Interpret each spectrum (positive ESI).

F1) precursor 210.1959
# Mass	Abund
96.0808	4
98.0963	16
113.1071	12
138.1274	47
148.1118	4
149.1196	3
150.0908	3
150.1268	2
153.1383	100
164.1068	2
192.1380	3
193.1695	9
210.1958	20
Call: C12H24N3+; most likely C12H23N3 as [M+H]+. No structure assigned. Retention time: 44.2 min.
Peak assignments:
96.0808 C6H10N+ loss of C6H14N2
98.0963 C6H12N+ loss of C6H12N2
113.1071 C6H13N2+ loss of C6H11N
138.1274 C9H16N+ loss of C3H8N2
153.1383 C9H17N2+ loss of C3H7N
193.1695 C12H21N2+ loss of NH3
210.1958 C12H24N3+ precursor

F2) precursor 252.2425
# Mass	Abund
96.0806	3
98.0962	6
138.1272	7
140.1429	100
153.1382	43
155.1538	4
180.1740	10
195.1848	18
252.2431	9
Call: C15H30N3+; most likely C15H29N3 as [M+H]+. No structure assigned. Retention time: 46.2 min.
Peak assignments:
98.0962 C6H12N+ loss of C9H18N2
138.1272 C9H16N+ loss of C6H14N2
140.1429 C9H18N+ loss of C6H12N2
153.1382 C9H17N2+ loss of C6H13N
180.1740 C12H22N+ loss of C3H8N2
195.1848 C12H23N2+ loss of C3H7N
252.2431 C15H30N3+ precursor

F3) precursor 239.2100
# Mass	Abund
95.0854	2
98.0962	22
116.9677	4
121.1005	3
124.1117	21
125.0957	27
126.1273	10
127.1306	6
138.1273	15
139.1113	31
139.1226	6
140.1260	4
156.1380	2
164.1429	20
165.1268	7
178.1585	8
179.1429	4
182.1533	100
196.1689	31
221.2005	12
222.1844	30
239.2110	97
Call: C14H27N2O+; most likely C14H26N2O as [M+H]+. No structure assigned. Retention time: 45.6 min.
Peak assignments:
98.0962 C6H12N+ loss of C8H15NO
124.1117 C8H14N+ loss of C6H13NO
125.0957 C8H13O+ loss of C6H14N2
126.1273 C8H16N+ loss of C6H11NO
138.1273 C9H16N+ loss of C5H11NO
139.1113 C9H15O+ loss of C5H12N2
139.1226 C8H15N2+ loss of C6H12O
164.1429 C11H18N+ loss of C3H9NO
165.1268 C11H17O+ loss of C3H10N2
178.1585 C12H20N+ loss of C2H7NO
179.1429 C12H19O+ loss of C2H8N2
182.1533 C11H20NO+ loss of C3H7N
196.1689 C12H22NO+ loss of C2H5N
221.2005 C14H25N2+ loss of H2O
222.1844 C14H24NO+ loss of NH3
239.2110 C14H27N2O+ precursor

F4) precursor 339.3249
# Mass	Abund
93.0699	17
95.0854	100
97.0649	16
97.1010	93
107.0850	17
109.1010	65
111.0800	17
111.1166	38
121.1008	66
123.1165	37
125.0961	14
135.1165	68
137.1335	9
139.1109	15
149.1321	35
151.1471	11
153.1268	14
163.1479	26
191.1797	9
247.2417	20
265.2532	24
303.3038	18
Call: C22H43O2+; most likely C22H42O2 as [M+H]+. No structure assigned. Retention time: 44.7 min.
Peak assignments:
93.0699 C7H9+
95.0854 C7H11+
97.0649 C6H9O+
97.1010 C7H13+
107.0850 C8H11+
109.1010 C8H13+
111.0800 C7H11O+
111.1166 C8H15+
121.1008 C9H13+
123.1165 C9H15+
125.0961 C8H13O+
135.1165 C10H15+
139.1109 C9H15O+
149.1321 C11H17+ loss of C11H26O2
151.1471 C11H19+ loss of C11H24O2
153.1268 C10H17O+ loss of C12H26O
163.1479 C12H19+ loss of C10H24O2
265.2532 C18H33O+ loss of C4H10O
303.3038 C22H39+ loss of 2 H2O

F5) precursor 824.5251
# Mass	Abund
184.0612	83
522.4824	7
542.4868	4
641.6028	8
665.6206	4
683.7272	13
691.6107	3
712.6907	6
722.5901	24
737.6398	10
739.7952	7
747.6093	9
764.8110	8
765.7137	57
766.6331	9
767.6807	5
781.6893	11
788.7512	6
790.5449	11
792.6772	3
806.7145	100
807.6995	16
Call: No annotation. Retention time: 44.3 min.

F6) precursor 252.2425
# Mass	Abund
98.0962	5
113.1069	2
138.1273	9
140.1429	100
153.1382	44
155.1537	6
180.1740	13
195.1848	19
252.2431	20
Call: C15H30N3+; most likely C15H29N3 as [M+H]+. No structure assigned. Retention time: 45.1 min.
Peak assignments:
98.0962 C6H12N+ loss of C9H18N2
138.1273 C9H16N+ loss of C6H14N2
140.1429 C9H18N+ loss of C6H12N2
153.1382 C9H17N2+ loss of C6H13N
155.1537 C9H19N2+ loss of C6H11N
180.1740 C12H22N+ loss of C3H8N2
195.1848 C12H23N2+ loss of C3H7N
252.2431 C15H30N3+ precursor

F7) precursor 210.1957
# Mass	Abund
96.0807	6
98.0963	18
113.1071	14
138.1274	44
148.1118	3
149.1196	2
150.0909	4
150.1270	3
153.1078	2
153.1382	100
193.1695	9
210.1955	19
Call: C12H24N3+; most likely C12H23N3 as [M+H]+. No structure assigned. Retention time: 46.3 min.
Peak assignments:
96.0807 C6H10N+ loss of C6H14N2
98.0963 C6H12N+ loss of C6H12N2
113.1071 C6H13N2+ loss of C6H11N
138.1274 C9H16N+ loss of C3H8N2
153.1382 C9H17N2+ loss of C3H7N
193.1695 C12H21N2+ loss of NH3
210.1955 C12H24N3+ precursor

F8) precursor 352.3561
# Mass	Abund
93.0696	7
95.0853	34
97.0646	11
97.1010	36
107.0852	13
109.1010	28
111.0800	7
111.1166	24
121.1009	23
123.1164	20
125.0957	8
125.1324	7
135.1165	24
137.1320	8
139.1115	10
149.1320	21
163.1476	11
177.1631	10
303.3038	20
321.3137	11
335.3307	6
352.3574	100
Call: Composition C23H46NO+; not identified further. Retention time: 44.5 min.
Peak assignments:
93.0696 C7H9+
95.0853 C7H11+
97.0646 C6H9O+
97.1010 C7H13+
107.0852 C8H11+
109.1010 C8H13+
111.0800 C7H11O+
111.1166 C8H15+
121.1009 C9H13+
123.1164 C9H15+
125.0957 C8H13O+
125.1324 C9H17+
135.1165 C10H15+
137.1320 C10H17+
139.1115 C9H15O+
149.1320 C11H17+
163.1476 C12H19+ loss of C11H27NO
177.1631 C13H21+ loss of C10H25NO
303.3038 C22H39+ loss of CH7NO
321.3137 C22H41O+ loss of CH5N
335.3307 C23H43O+ loss of NH3
352.3574 C23H46NO+ precursor

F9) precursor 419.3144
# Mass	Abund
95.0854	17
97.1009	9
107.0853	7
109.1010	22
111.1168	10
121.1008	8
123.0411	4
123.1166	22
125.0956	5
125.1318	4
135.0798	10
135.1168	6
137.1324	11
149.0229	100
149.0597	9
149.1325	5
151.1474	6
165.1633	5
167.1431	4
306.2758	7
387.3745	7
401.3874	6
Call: C26H43O4+; most likely C26H42O4 as [M+H]+. No structure assigned. Class: Benzene and substituted derivatives. Retention time: 44.7 min.
Peak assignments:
95.0854 C7H11+
97.1009 C7H13+
107.0853 C8H11+
109.1010 C8H13+
111.1168 C8H15+
121.1008 C9H13+
123.1166 C9H15+
125.0956 C8H13O+
135.0798 C9H11O+
135.1168 C10H15+
137.1324 C10H17+
149.0229 C8H5O3+
149.0597 C9H9O2+
149.1325 C11H17+
151.1474 C11H19+
165.1633 C12H21+
Possible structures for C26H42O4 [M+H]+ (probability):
Diisononyl phthalate, CC(C)CCCCCCOC(=O)c1ccccc1C(=O)OCCCCCCC(C)C, p=0.24
2-(16-methylheptadecoxycarbonyl)benzoic acid, CC(C)CCCCCCCCCCCCCCCOC(=O)c1ccccc1C(=O)O, p=0.07
2-octadecoxycarbonylbenzoic acid, CCCCCCCCCCCCCCCCCCOC(=O)c1ccccc1C(=O)O, p=0.06
Octyl decyl phthalate, CCCCCCCCCCOC(=O)c1ccccc1C(=O)OCCCCCCCC, p=0.04
bis(2,3-dimethylheptan-2-yl) benzene-1,2-dicarboxylate, CCCCC(C)C(C)(C)OC(=O)c1ccccc1C(=O)OC(C)(C)C(C)CCCC, p=0.03
other, p=0.56

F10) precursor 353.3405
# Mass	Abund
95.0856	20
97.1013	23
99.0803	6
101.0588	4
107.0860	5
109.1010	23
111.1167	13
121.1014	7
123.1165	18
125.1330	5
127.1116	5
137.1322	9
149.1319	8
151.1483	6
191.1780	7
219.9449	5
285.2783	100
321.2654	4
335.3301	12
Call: C23H45O2+; most likely C23H44O2 as [M+H]+. No structure assigned. Retention time: 45.9 min.
Peak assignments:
95.0856 C7H11+
97.1013 C7H13+
99.0803 C6H11O+
101.0588 C5H9O2+
107.0860 C8H11+
109.1010 C8H13+
111.1167 C8H15+
121.1014 C9H13+
123.1165 C9H15+
125.1330 C9H17+
127.1116 C8H15O+
137.1322 C10H17+
149.1319 C11H17+
151.1483 C11H19+
191.1780 C14H23+ loss of C9H22O2
285.2783 C18H37O2+ loss of C5H8
335.3301 C23H43O+ loss of H2O

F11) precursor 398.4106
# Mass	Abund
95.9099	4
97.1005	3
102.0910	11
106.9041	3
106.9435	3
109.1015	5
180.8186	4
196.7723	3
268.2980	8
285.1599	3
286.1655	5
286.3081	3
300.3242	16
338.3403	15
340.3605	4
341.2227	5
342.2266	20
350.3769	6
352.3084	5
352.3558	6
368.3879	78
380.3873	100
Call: Unknown. Retention time: 46.6 min.

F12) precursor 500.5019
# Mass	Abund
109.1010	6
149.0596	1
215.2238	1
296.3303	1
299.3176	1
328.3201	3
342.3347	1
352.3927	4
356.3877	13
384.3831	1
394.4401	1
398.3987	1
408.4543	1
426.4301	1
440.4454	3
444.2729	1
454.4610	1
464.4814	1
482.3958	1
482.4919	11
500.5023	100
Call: Composition C31H66NO3+; not identified further. Retention time: 46.2 min.
Peak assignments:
109.1010 C8H13+
296.3303 C20H42N+
328.3201 C20H42NO2+ loss of C11H24O
352.3927 C24H50N+ loss of C7H16O3
356.3877 C23H50NO+ loss of C8H16O2
384.3831 C24H50NO2+ loss of C7H16O
394.4401 C27H56N+ loss of C4H10O3
398.3987 C25H52NO2+ loss of C6H14O
408.4543 C28H58N+ loss of C3H8O3
440.4454 C28H58NO2+ loss of C3H8O
454.4610 C29H60NO2+ loss of C2H6O
464.4814 C31H62NO+ loss of 2 H2O
482.4919 C31H64NO2+ loss of H2O
500.5023 C31H66NO3+ precursor

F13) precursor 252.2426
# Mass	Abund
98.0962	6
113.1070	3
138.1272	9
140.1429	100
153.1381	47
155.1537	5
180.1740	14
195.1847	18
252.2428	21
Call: C15H30N3+; most likely C15H29N3 as [M+H]+. No structure assigned. Retention time: 44.0 min.
Peak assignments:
98.0962 C6H12N+ loss of C9H18N2
138.1272 C9H16N+ loss of C6H14N2
140.1429 C9H18N+ loss of C6H12N2
153.1381 C9H17N2+ loss of C6H13N
155.1537 C9H19N2+ loss of C6H11N
180.1740 C12H22N+ loss of C3H8N2
195.1847 C12H23N2+ loss of C3H7N
252.2428 C15H30N3+ precursor

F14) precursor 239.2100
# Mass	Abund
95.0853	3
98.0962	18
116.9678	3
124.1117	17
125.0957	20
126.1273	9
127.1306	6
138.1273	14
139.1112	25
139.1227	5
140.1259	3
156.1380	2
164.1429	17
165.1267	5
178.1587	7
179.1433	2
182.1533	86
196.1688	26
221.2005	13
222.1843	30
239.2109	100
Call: C14H27N2O+; most likely C14H26N2O as [M+H]+. No structure assigned. Retention time: 46.9 min.
Peak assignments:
98.0962 C6H12N+ loss of C8H15NO
124.1117 C8H14N+ loss of C6H13NO
125.0957 C8H13O+ loss of C6H14N2
126.1273 C8H16N+ loss of C6H11NO
138.1273 C9H16N+ loss of C5H11NO
139.1112 C9H15O+ loss of C5H12N2
139.1227 C8H15N2+ loss of C6H12O
164.1429 C11H18N+ loss of C3H9NO
165.1267 C11H17O+ loss of C3H10N2
178.1587 C12H20N+ loss of C2H7NO
182.1533 C11H20NO+ loss of C3H7N
196.1688 C12H22NO+ loss of C2H5N
221.2005 C14H25N2+ loss of H2O
222.1843 C14H24NO+ loss of NH3
239.2109 C14H27N2O+ precursor

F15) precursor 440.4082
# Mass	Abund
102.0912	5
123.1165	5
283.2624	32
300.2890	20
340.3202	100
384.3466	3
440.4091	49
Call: C27H54NO3+; most likely C27H53NO3 as [M+H]+. No structure assigned. Retention time: 45.9 min.
Peak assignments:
102.0912 C5H12NO+
123.1165 C9H15+
283.2624 C18H35O2+ loss of C9H19NO
300.2890 C18H38NO2+ loss of C9H16O
340.3202 C21H42NO2+ loss of C6H12O
440.4091 C27H54NO3+ precursor
Possible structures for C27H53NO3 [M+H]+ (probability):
CCCCCCCCCCCCCCCC(=O)OCCN1C(C)(C)CC(O)CC1(C)C (in silico), p=0.20
other, p=0.80

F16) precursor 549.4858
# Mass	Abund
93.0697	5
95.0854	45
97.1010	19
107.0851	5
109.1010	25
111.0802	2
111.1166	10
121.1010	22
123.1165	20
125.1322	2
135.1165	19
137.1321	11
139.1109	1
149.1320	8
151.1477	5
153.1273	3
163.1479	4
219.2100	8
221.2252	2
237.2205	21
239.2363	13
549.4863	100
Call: C35H65O4+; most likely C35H66O5 as [M+H-H2O]+. No structure assigned. Class: Glycerolipids. Retention time: 45.9 min.
Peak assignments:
93.0697 C7H9+
95.0854 C7H11+
97.1010 C7H13+
107.0851 C8H11+
109.1010 C8H13+
111.1166 C8H15+
121.1010 C9H13+
123.1165 C9H15+
125.1322 C9H17+
135.1165 C10H15+
137.1321 C10H17+
149.1320 C11H17+
151.1477 C11H19+
153.1273 C10H17O+
163.1479 C12H19+
219.2100 C16H27+
221.2252 C16H29+
237.2205 C16H29O+
239.2363 C16H31O+
549.4863 C35H65O4+ precursor

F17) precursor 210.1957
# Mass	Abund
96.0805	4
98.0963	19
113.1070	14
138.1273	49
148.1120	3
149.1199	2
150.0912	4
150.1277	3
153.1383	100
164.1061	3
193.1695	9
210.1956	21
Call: C12H24N3+; most likely C12H23N3 as [M+H]+. No structure assigned. Retention time: 45.2 min.
Peak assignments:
98.0963 C6H12N+ loss of C6H12N2
113.1070 C6H13N2+ loss of C6H11N
138.1273 C9H16N+ loss of C3H8N2
153.1383 C9H17N2+ loss of C3H7N
193.1695 C12H21N2+ loss of NH3
210.1956 C12H24N3+ precursor

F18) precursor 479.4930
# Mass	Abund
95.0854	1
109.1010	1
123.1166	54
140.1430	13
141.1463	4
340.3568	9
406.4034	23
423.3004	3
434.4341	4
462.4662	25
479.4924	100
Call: Composition C31H63N2O+; not identified further. Retention time: 43.7 min.
Peak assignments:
123.1166 C9H15+
140.1430 C9H18N+
340.3568 C22H46NO+ loss of C9H17N
406.4034 C27H52NO+ loss of C4H11N
434.4341 C29H56NO+ loss of C2H7N
462.4662 C31H60NO+ loss of NH3
479.4924 C31H63N2O+ precursor

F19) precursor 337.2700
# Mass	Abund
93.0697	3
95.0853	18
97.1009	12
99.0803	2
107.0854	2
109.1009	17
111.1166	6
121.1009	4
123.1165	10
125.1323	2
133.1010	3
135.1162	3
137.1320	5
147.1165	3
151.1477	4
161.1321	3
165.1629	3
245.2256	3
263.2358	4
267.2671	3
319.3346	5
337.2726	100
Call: Composition C21H37O3+; not identified further. Retention time: 46.9 min.
Peak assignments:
93.0697 C7H9+
95.0853 C7H11+
97.1009 C7H13+
99.0803 C6H11O+
107.0854 C8H11+
109.1009 C8H13+
111.1166 C8H15+
121.1009 C9H13+
123.1165 C9H15+
125.1323 C9H17+
133.1010 C10H13+
135.1162 C10H15+
137.1320 C10H17+
147.1165 C11H15+ loss of C10H22O3
151.1477 C11H19+ loss of C10H18O3
161.1321 C12H17+ loss of C9H20O3
165.1629 C12H21+ loss of C9H16O3
245.2256 C18H29+ loss of C3H8O3
263.2358 C18H31O+ loss of C3H6O2
267.2671 C18H35O+ loss of C3H2O2
337.2726 C21H37O3+ precursor

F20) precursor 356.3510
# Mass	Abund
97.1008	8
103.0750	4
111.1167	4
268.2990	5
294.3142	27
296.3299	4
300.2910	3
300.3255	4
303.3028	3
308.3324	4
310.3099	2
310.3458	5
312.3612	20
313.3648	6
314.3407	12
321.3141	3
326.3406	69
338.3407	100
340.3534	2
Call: C22H46NO2+; most likely C22H45NO2 as [M+H]+. No structure assigned. Retention time: 46.9 min.
Peak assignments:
97.1008 C7H13+
268.2990 C18H38N+ loss of C4H8O2
294.3142 C20H40N+ loss of C2H6O2
310.3458 C21H44N+ loss of CH2O2
312.3612 C21H46N+ loss of CO2
314.3407 C20H44NO+ loss of C2H2O
326.3406 C21H44NO+ loss of CH2O
338.3407 C22H44NO+ loss of H2O
Possible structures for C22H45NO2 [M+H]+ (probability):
n-oleyldiethanolamine, CCCCCCCCC=CCCCCCCCCN(CCO)CCO, p=0.12
other, p=0.88

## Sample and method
Sample origin: Homo sapiens
Mass spectrometer: LTQ Orbitrap Velos
Study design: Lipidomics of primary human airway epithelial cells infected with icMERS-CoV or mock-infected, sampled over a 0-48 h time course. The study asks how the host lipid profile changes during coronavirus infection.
Sample: method: lipidomics LC-MS/MS positive mode, HSS T3 column, LTQ Orbitrap Velos; treatment: mock infection; time: 0 h; material: primary human airway epithelial cells
Study: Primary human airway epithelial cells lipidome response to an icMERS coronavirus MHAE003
